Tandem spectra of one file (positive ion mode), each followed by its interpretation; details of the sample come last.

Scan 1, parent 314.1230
- 93.0701/7 <C7H9+>
- 96.0445/8 <C5H6NO+>
- 103.0543/3
- 107.0493/6 <C7H7O+>
- 121.0650/100 <C8H9O+>
- 154.0501/6 <C7H8NO3+>
- 158.0451/4 <C6H8NO4+>
- 176.0558/3
- 250.1076/5 <C13H16NO4+>
- 278.1023/26 <C14H16NO5+>
- 296.1127/31 <C14H18NO6+>
- 314.1228/29 <C14H20NO7+ (precursor)>
Identity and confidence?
C14H20NO7+; most likely C14H19NO7 as [M+H]+. No structure assigned. RT 2.5 min.

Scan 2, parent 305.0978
- 81.0338/39 <C5H5O+>
- 84.0446/54 <C4H6NO+>
- 85.0286/9 <C4H5O2+>
- 95.0129/7 <C5H3O2+>
- 96.0445/16 <C5H6NO+>
- 97.0286/41 <C5H5O2+>
- 125.0235/8 <C6H5O3+>
- 130.0501/65 <C5H8NO3+>
- 134.0602/27 <C8H8NO+>
- 157.0612/10 <C6H9N2O3+>
- 162.0553/31 <C9H8NO2+>
- 178.0498/7 <C9H8NO3+>
- 180.0656/12 <C9H10NO3+>
- 206.0448/9 <C10H8NO4+>
- 208.0608/100 <C10H10NO4+>
- 223.0721/7 <C10H11N2O4+>
- 224.0559/11 <C10H10NO5+>
- 225.0876/27 <C10H13N2O4+>
- 252.0507/15 <C11H10NO6+>
- 270.0609/18 <C11H12NO7+>
- 287.0875/28 <C11H15N2O7+>
- 305.0974/13 <C11H17N2O8+ (precursor)>
Best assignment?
Best ion formula, uncertain: C11H17N2O8+. This ion alone may not settle the call. RT 2.1 min.

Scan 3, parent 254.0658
- 80.0497/6 <C5H6N+>
- 81.0337/10 <C5H5O+>
- 96.0445/12 <C5H6NO+>
- 97.0286/7 <C5H5O2+>
- 106.0289/20 <C6H4NO+>
- 108.0445/15 <C6H6NO+>
- 121.0843/9
- 124.0395/12 <C6H6NO2+>
- 134.0238/20 <C7H4NO2+>
- 136.0395/72 <C7H6NO2+>
- 138.0188/17 <C6H4NO3+>
- 146.0603/9 <C9H8NO+>
- 152.0345/22 <C7H6NO3+>
- 162.0553/10 <C9H8NO2+>
- 164.0709/6 <C9H10NO2+>
- 180.0294/100 <C8H6NO4+>
- 190.0501/15 <C10H8NO3+>
- 206.0452/17 <C10H8NO4+>
- 208.0610/8 <C10H10NO4+>
- 218.0457/6 <C11H8NO4+>
- 236.0556/20 <C11H10NO5+>
- 254.0661/67 <C11H12NO6+ (precursor)>
Annotation?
Ion formula C11H12NO6+; adduct and structure open. RT 2.5 min.

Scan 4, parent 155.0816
- 72.9375/5
- 81.0337/1 <C5H5O+>
- 81.0449/3 <C4H5N2+>
- 81.0701/2 <C6H9+>
- 83.0606/14 <C4H7N2+>
- 90.9479/2
- 95.0493/1 <C6H7O+>
- 108.9585/2
- 109.0398/3 <C5H5N2O+>
- 109.0651/2
- 109.0763/4 <C6H9N2+>
- 113.9637/4
- 127.0504/18 <C5H7N2O2+>
- 127.0866/5 <C6H11N2O+>
- 128.9509/1
- 131.9506/5
- 131.9741/3
- 134.9968/2
- 137.0232/2
- 146.9613/1
- 149.9615/4
- 155.0817/100 <C7H11N2O2+ (precursor)>
Annotation?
Ion formula C7H11N2O2+; adduct and structure open. RT 2.2 min.

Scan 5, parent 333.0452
- 72.0812/11
- 83.0130/7 <C4H3O2+>
- 84.0809/8
- 85.0287/18 <C4H5O2+>
- 95.0129/98 <C5H3O2+>
- 97.0287/6 <C5H5O2+>
- 111.0079/8 <C5H3O3+>
- 112.1122/11
- 113.0234/9 <C5H5O3+>
- 129.0184/18 <C5H5O4+>
- 131.0491/5 <C9H7O+>
- 139.0028/15
- 141.0184/73 <C6H5O4+>
- 157.0135/100 <C6H5O5+>
- 159.0291/19 <C6H7O5+>
- 159.0923/9
- 177.0397/64 <C6H9O6+>
- 185.0085/5 <C7H5O6+>
- 188.1075/5
- 287.0400/6 <C11H11O9+>
- 315.0344/7 <C12H11O10+>
- 333.0459/36 <C12H13O11+ (precursor)>
Best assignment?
The ion is best explained as C12H13O11+. RT 2.3 min.

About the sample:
Species named by the depositors: Solanum lycopersicum
Acquired on: Q Exactive
Run details: extract: methanol-water (1:1); method: Scherzo column, positive ESI, Q Exactive
Data set: Tomato Endophyte Positive Mode
Tags: Tomato, Endophyte
